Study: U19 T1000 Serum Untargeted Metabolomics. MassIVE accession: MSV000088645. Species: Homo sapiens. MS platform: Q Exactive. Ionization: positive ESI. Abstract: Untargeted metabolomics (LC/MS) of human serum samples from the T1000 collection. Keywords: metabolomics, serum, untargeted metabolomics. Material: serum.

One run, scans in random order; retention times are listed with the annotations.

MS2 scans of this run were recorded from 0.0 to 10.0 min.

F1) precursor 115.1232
56.050 / 374 <C3H6N+>, 58.066 / 192 <C3H8N+>, 59.061 / 217 <C2H7N2+>
70.065 / 577 <C4H8N+>, 72.081 / 999 <C4H10N+>, 73.076 / 855 <C3H9N2+>
74.097 / 346 <C4H12N+>, 97.076 / 729, 98.060 / 157
98.097 / 548 <C6H12N+>
Which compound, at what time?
Composition C6H15N2+; not identified further. Confidence 1.00. It comes off at 8.1 min.

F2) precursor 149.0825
67.029 / 999 <C3H3N2+>, 107.061 / 92 <C6H7N2+>, 108.056 / 52 <C5H6N3+>
108.068 / 89, 109.076 / 64 <C6H9N2+>, 122.072 / 80 <C6H8N3+>
149.082 / 134 <C7H9N4+ precursor>
Annotation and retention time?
Composition C7H9N4+; not identified further. Confidence 1.00. It comes off at 7.5 min.

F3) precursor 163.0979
54.034 / 458 <C3H4N+>, 81.045 / 461 <C4H5N2+>, 82.053 / 446
95.060 / 99 <C5H7N2+>, 97.076 / 108 <C5H9N2+>, 122.072 / 999 <C6H8N3+>
123.079 / 432 <C6H9N3+•>, 136.087 / 321 <C7H10N3+>, 140.082 / 164
163.098 / 830 <C8H11N4+ precursor>
Which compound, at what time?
Composition C8H11N4+; not identified further. Confidence 1.00. It comes off at 7.8 min.

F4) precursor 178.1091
68.050 / 70 <C4H6N+>, 95.060 / 258 <C5H7N2+>, 96.056 / 107 <C4H6N3+>
110.071 / 100 <C5H8N3+>, 120.056 / 94 <C6H6N3+>, 122.072 / 76 <C6H8N3+>
136.087 / 182 <C7H10N3+>, 137.083 / 999 <C6H9N4+>, 161.082 / 246 <C8H9N4+>
178.109 / 178 <C8H12N5+ precursor>
Which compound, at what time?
Composition C8H12N5+; not identified further. Confidence 1.00. It comes off at 7.7 min.

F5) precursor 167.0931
59.061 / 65 <C2H7N2+>, 109.076 / 100 <C6H9N2+>, 111.092 / 53 <C6H11N2+>
122.071 / 79 <C6H8N3+>, 124.087 / 386 <C6H10N3+>, 125.082 / 999 <C5H9N4+>
126.086 / 58, 139.123 / 70, 150.103 / 89
167.093 / 100 <C7H11N4O+ precursor>
What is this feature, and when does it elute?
Composition C7H11N4O+; not identified further. Confidence 0.98. It comes off at 7.4 min.

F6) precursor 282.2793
55.055 / 155 <C4H7+>, 57.070 / 215 <C4H9+>, 60.045 / 249 <C2H6NO+>
69.070 / 447 <C5H9+>, 71.086 / 161 <C5H11+>, 83.086 / 420 <C6H11+>
97.101 / 362 <C7H13+>, 111.117 / 177 <C8H15+>, 240.269 / 451 <C16H34N+>
282.279 / 999 <C18H36NO+ precursor>
What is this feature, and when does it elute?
Composition C18H36NO+; not identified further. Confidence 1.00. It comes off at 8.2 min.
Ranked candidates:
  N-[(E)-hexadec-2-enyl]acetamide, CCCCCCCCCCCCCC=CCNC(C)=O as [M+H]+ 44%
  N-[(2S,3R)-3-hydroxyhexadecan-2-yl]acetamide, CCCCCCCCCCCCCC(O)C(C)NC(C)=O as [M+H-H2O]+ 8%
  none of these 48%

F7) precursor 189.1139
66.034 / 144 <C4H4N+>, 67.029 / 512 <C3H3N2+>, 80.050 / 159 <C5H6N+>
107.061 / 693 <C6H7N2+>, 108.056 / 118 <C5H6N3+>, 121.973 / 119
148.087 / 821 <C8H10N3+>, 149.082 / 999 <C7H9N4+>, 173.083 / 165 <C9H9N4+>
189.114 / 334 <C10H13N4+ precursor>
Which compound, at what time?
Ion formula probably C10H13N4+. Confidence 0.69. It comes off at 7.6 min.

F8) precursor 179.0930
95.060 / 265 <C5H7N2+>, 96.056 / 125 <C4H6N3+>, 110.071 / 151 <C5H8N3+>
122.072 / 143 <C6H8N3+>, 136.087 / 149 <C7H10N3+>, 137.083 / 999 <C6H9N4+>
138.103 / 151, 139.098 / 116, 161.082 / 273 <C8H9N4+>
179.093 / 209 <C8H11N4O+ precursor>
What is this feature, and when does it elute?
Composition C8H11N4O+; not identified further. Confidence 0.96. It comes off at 8.1 min.

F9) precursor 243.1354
90.977 / 82, 95.061 / 83 <C5H7N2+>, 107.967 / 153
120.056 / 83 <C6H6N3+>, 161.082 / 814 <C8H9N4+>, 179.093 / 208
202.109 / 999 <C10H12N5+>, 203.113 / 139, 220.120 / 448
243.135 / 169 <C12H15N6+ precursor>
Annotation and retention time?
Composition C12H15N6+; not identified further. Another ion of the same compound would help confirm this. Confidence 0.97. It comes off at 7.9 min.

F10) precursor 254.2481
55.055 / 119 <C4H7+>, 57.070 / 192 <C4H9+>, 60.045 / 200 <C2H6NO+>
69.070 / 320 <C5H9+>, 83.086 / 234 <C6H11+>, 91.892 / 143
97.101 / 178 <C7H13+>, 185.890 / 220, 212.238 / 472 <C14H30N+>
254.248 / 999 <C16H32NO+ precursor>
Which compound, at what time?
Composition C16H32NO+; not identified further. Confidence 1.00. It comes off at 7.3 min.
Ranked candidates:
  N-[(Z)-tetradec-9-enyl]acetamide, CCCCC=CCCCCCCCCNC(C)=O as [M+H]+ 11%
  N-(3-hydroxytetradecan-2-yl)acetamide, CCCCCCCCCCCC(O)C(C)NC(C)=O as [M+H-H2O]+ 11%
  none of these 78%

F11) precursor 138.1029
56.050 / 513 <C3H6N+>, 81.045 / 249 <C4H5N2+>, 95.060 / 165 <C5H7N2+>
96.056 / 453 <C4H6N3+>, 97.076 / 340 <C5H9N2+>, 98.071 / 999 <C4H8N3+>
111.055 / 436, 121.076 / 182 <C7H9N2+>, 122.072 / 535 <C6H8N3+>
138.103 / 833 <C7H12N3+ precursor>
Annotation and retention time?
Composition C7H12N3+; not identified further. Confidence 0.96. It comes off at 8.0 min.

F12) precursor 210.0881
56.050 / 74 <C3H6N+>, 110.071 / 73 <C5H8N3+>, 122.072 / 100 <C6H8N3+>
124.087 / 96 <C6H10N3+>, 138.103 / 76 <C7H12N3+>, 139.123 / 170
150.066 / 201 <C7H8N3O+>, 163.098 / 110, 165.114 / 74
168.077 / 999 <C7H10N3O2+>
Which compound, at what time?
Composition C9H12N3O3+; not identified further. Confidence 0.99. It comes off at 8.0 min.

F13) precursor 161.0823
79.029 / 235 <C4H3N2+>, 80.037 / 378 <C4H4N2+•>, 81.045 / 181 <C4H5N2+>
82.053 / 172, 93.045 / 175 <C5H5N2+>, 120.056 / 624 <C6H6N3+>
121.064 / 999 <C6H7N3+•>, 122.071 / 280 <C6H8N3+>, 123.079 / 155
161.082 / 715 <C8H9N4+ precursor>
Which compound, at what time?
Composition C8H9N4+; not identified further. Confidence 1.00. It comes off at 8.1 min.

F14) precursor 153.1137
70.065 / 166 <C4H8N+>, 71.061 / 136 <C3H7N2+>, 95.060 / 206 <C5H7N2+>
109.076 / 118 <C6H9N2+>, 110.071 / 200 <C5H8N3+>, 111.079 / 191
111.092 / 330 <C6H11N2+>, 112.087 / 999 <C5H10N3+>, 136.087 / 413 <C7H10N3+>
153.114 / 459 <C7H13N4+ precursor>
Which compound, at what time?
Composition C7H13N4+; not identified further. Confidence 1.00. It comes off at 7.8 min.

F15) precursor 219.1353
95.060 / 198 <C5H7N2+>, 110.071 / 297 <C5H8N3+>, 112.087 / 200 <C5H10N3+>
137.082 / 777 <C6H9N4+>, 161.082 / 394 <C8H9N4+>, 177.114 / 247
178.109 / 999 <C8H12N5+>, 179.093 / 797, 202.109 / 362 <C10H12N5+>
219.135 / 471 <C10H15N6+ precursor>
Annotation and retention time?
Composition C10H15N6+; not identified further. Confidence 0.97. It comes off at 7.8 min.

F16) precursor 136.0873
55.030 / 190 <C2H3N2+>, 68.050 / 191 <C4H6N+>, 69.045 / 118 <C3H5N2+>
95.060 / 597 <C5H7N2+>, 96.056 / 720 <C4H6N3+>, 96.068 / 200
109.076 / 378 <C6H9N2+>, 110.071 / 136 <C5H8N3+>, 111.055 / 235
136.087 / 999 <C7H10N3+ precursor>
What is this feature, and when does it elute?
Composition C7H10N3+; not identified further. Confidence 0.94. It comes off at 7.4 min.

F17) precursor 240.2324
55.055 / 183 <C4H7+>, 60.045 / 381 <C2H6NO+>, 69.070 / 701 <C5H9+>
83.086 / 370 <C6H11+>, 97.101 / 347 <C7H13+>, 100.112 / 131 <C6H14N+>
111.117 / 303 <C8H15+>, 185.084 / 146, 198.222 / 637 <C13H28N+>
240.232 / 999 <C15H30NO+ precursor>
Identity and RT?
Composition C15H30NO+; not identified further. Confidence 1.00. It comes off at 8.2 min.

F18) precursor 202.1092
79.029 / 69 <C4H3N2+>, 93.045 / 96 <C5H5N2+>, 120.056 / 195 <C6H6N3+>
121.064 / 54, 128.144 / 93, 134.072 / 55 <C7H8N3+>
161.082 / 999 <C8H9N4+>, 162.086 / 70, 179.093 / 139
202.109 / 273 <C10H12N5+ precursor>
Annotation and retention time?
Composition C10H12N5+; not identified further. Confidence 0.99. It comes off at 7.9 min.

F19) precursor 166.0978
83.061 / 70 <C4H7N2+>, 124.087 / 999 <C6H10N3+>, 125.071 / 89 <C6H9N2O+>
125.082 / 201, 125.090 / 74, 166.098 / 259 <C8H12N3O+ precursor>
Annotation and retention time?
Ion C8H12N3O+, likely [M+H]+ of C8H11N3O; structure open. Confidence 0.90. It comes off at 8.2 min.
Ranked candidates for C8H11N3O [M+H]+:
  N-(2,5-dimethylpyrimidin-4-yl)acetamide, CC(=O)Nc1nc(C)ncc1C (in silico) 9%
  CC(=O)Nc1cnc(C)nc1C (in silico) 4%
  CC(=O)Nc1nc(C)cnc1C (in silico) 4%
  none of these 83%

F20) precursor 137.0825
55.030 / 262 <C2H3N2+>, 56.050 / 534 <C3H6N+>, 69.045 / 211 <C3H5N2+>
95.060 / 523 <C5H7N2+>, 96.056 / 999 <C4H6N3+>, 97.076 / 432 <C5H9N2+>
109.076 / 326, 111.055 / 730, 121.076 / 274
137.083 / 571 <C6H9N4+ precursor>
Which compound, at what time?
Composition C6H9N4+; not identified further. Confidence 0.96. It comes off at 7.8 min.

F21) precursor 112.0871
68.050 / 98 <C4H6N+>, 69.045 / 75 <C3H5N2+>, 70.065 / 267 <C4H8N+>
71.061 / 275 <C3H7N2+>, 83.061 / 98 <C4H7N2+>, 85.076 / 73 <C4H9N2+>
89.002 / 132, 95.060 / 113 <C5H7N2+>, 96.081 / 140
112.087 / 999 <C5H10N3+ precursor>
Annotation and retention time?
Composition C5H10N3+; not identified further. Confidence 1.00. It comes off at 8.1 min.

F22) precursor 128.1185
59.061 / 407 <C2H7N2+>, 60.045 / 260, 70.065 / 562 <C4H8N+>
83.061 / 147 <C4H7N2+>, 85.076 / 412 <C4H9N2+>, 111.092 / 999 <C6H11N2+>
112.095 / 67, 128.118 / 117 <C6H14N3+ precursor>
Annotation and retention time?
Composition C6H14N3+; not identified further. Confidence 1.00. It comes off at 7.3 min.
Ranked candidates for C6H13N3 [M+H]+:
  2-(2-methyl-4,5-dihydroimidazol-1-yl)ethanamine, CC1=NCCN1CCN 10%
  none of these 90%

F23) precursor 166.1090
124.087 / 238 <C6H10N3+>, 125.082 / 999 <C5H9N4+>, 126.086 / 41
149.082 / 64 <C7H9N4+>, 150.103 / 45, 166.109 / 117 <C7H12N5+ precursor>
Annotation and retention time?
Composition C7H12N5+; not identified further. Confidence 1.00. It comes off at 7.7 min.

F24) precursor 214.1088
91.029 / 178 <C5H3N2+>, 132.056 / 761 <C7H6N3+>, 133.064 / 187 <C7H7N3+•>
134.072 / 206 <C7H8N3+>, 146.072 / 179 <C8H8N3+>, 173.083 / 999 <C9H9N4+>
174.091 / 755 <C9H10N4+•>, 175.099 / 243 <C9H11N4+>, 187.098 / 166 <C10H11N4+>
214.109 / 494 <C11H12N5+ precursor>
Which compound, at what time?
Composition C11H12N5+; not identified further. Confidence 0.96. It comes off at 7.9 min.

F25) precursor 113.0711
56.050 / 235 <C3H6N+>, 69.045 / 412 <C3H5N2+>, 70.065 / 940 <C4H8N+>
71.061 / 761 <C3H7N2+>, 72.081 / 269, 83.061 / 342 <C4H7N2+>
95.060 / 321 <C5H7N2+>, 96.081 / 693, 97.076 / 753
113.071 / 999 <C5H9N2O+ precursor>
Annotation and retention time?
Composition C5H9N2O+; not identified further. Confidence 1.00. It comes off at 8.1 min.

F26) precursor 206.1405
95.061 / 316 <C5H7N2+>, 115.964 / 574, 122.071 / 316 <C6H8N3+>
124.087 / 366 <C6H10N3+>, 137.083 / 999 <C6H9N4+>, 148.087 / 379 <C8H10N3+>
164.093 / 311 <C7H10N5+>, 174.090 / 336 <C9H10N4+•>, 179.093 / 288
206.141 / 501 <C10H16N5+ precursor>
Identity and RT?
Composition C10H16N5+; not identified further. Another ion of the same compound would help confirm this. Confidence 0.91. It comes off at 7.9 min.

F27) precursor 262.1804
57.070 / 51 <C4H9+>, 58.066 / 273 <C3H8N+>, 124.087 / 29
138.103 / 25, 147.117 / 23 <C11H15+>, 167.993 / 20
189.091 / 46 <C12H13O2+>, 203.180 / 42 <C15H23+>, 245.154 / 26 <C16H21O2+>
262.180 / 999 <C16H24NO2+ precursor>
Identity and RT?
Composition C16H24NO2+; not identified further. Confidence 1.00. It comes off at 8.2 min.

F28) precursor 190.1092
66.034 / 73 <C4H4N+>, 67.029 / 659 <C3H3N2+>, 80.050 / 113 <C5H6N+>
107.061 / 326 <C6H7N2+>, 108.056 / 105 <C5H6N3+>, 124.087 / 71 <C6H10N3+>
148.087 / 374 <C8H10N3+>, 149.082 / 999 <C7H9N4+>, 173.082 / 110 <C9H9N4+>
190.109 / 175 <C9H12N5+ precursor>
Annotation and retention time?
Composition C9H12N5+; not identified further. Confidence 0.99. It comes off at 8.1 min.

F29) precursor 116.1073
56.050 / 159 <C3H6N+>, 58.066 / 150 <C3H8N+>, 70.065 / 255 <C4H8N+>
72.081 / 662 <C4H10N+>, 73.076 / 354, 74.097 / 453 <C4H12N+>
75.056 / 154, 98.097 / 999 <C6H12N+>, 100.112 / 578
116.107 / 431 <C6H14NO+ precursor>
Which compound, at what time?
Composition C6H14NO+; not identified further. Confidence 1.00. It comes off at 7.6 min.
